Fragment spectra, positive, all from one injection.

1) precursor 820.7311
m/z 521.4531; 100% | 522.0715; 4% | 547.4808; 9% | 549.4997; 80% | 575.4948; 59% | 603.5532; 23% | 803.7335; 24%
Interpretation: The ion is C51H98NO6+. (p = 0.98). RT 3951 s.
Peak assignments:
521.4531 C33H61O4+
603.5532 C36H75O6+
803.7335 C51H97NO5+•

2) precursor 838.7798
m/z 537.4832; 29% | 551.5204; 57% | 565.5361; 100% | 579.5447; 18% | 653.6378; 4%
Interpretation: The ion is C52H104NO6+. (p = 0.92). RT 4245 s.
Peak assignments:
537.4832 C34H65O4+
653.6378 C42H85O4+

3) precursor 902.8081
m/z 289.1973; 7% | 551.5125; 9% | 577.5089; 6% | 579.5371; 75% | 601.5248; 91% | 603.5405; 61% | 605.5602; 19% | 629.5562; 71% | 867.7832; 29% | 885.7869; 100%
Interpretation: The ion is C57H108NO6+. (p = 0.96). RT 4186 s.
Peak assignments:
885.7869 C57H105O6+ (loss of NH3)

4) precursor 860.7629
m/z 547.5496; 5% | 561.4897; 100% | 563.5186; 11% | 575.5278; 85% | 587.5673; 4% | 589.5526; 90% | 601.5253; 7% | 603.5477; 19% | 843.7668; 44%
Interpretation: The ion is C54H102NO6+. (p = 1.00). RT 4011 s.
Peak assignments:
589.5526 C39H73O3+

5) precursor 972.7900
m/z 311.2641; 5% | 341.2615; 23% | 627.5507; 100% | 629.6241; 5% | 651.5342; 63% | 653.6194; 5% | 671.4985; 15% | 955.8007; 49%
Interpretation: The ion is C61H107NNaO6+. Another ion of the same compound would help confirm this. (p = 0.91). RT 4016 s.
Peak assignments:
627.5507 C38H75O6+
653.6194 C45H81O2+
671.4985 C43H68NaO4+

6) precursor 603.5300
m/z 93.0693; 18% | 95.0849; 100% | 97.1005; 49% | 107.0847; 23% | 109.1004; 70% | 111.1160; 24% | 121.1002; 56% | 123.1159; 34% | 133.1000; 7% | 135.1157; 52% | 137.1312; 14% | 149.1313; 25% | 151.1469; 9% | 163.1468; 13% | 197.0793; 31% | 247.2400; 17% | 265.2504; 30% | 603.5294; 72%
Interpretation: The ion is C39H71O4+. (p = 1.00). RT 3892 s.
Peak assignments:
93.0693 C7H9+
95.0849 C7H11+
97.1005 C7H13+
107.0847 C8H11+
109.1004 C8H13+
111.1160 C8H15+
121.1002 C9H13+
123.1159 C9H15+
133.1000 C10H13+
135.1157 C10H15+
137.1312 C10H17+
149.1313 C11H17+
151.1469 C11H19+
163.1468 C12H19+
197.0793 C10H13O4+
247.2400 C18H31+
265.2504 C18H33O+
603.5294 precursor

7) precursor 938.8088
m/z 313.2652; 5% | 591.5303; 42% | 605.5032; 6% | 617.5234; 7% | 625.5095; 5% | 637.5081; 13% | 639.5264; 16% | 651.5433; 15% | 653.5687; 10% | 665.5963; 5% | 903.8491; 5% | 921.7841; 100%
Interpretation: Ion formula probably C60H108NO6+. RT 4098 s.
Peak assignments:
591.5303 C38H71O4+
921.7841 C60H105O6+ (loss of NH3)

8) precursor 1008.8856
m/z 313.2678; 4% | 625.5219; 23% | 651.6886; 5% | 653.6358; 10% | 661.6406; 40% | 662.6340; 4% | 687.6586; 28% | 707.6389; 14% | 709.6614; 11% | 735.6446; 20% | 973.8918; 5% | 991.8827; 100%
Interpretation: The ion is C65H118NO6+. (p = 0.98). RT 4271 s.
Peak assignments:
687.6586 C46H87O3+
735.6446 C46H87O6+
991.8827 C65H117NO5+•

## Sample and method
Source: Homo sapiens
Instrument: LTQ Orbitrap Velos
Study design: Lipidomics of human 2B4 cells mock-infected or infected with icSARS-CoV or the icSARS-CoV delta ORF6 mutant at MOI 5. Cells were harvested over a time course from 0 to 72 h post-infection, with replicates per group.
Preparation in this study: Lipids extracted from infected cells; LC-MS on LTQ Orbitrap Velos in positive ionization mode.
Run details: treatment: mock infection; material: cells; strain: 2B4; time: 12 h post-infection; dose: MOI 5; method: lipidomics, positive ionization, LTQ Orbitrap Velos
Dataset: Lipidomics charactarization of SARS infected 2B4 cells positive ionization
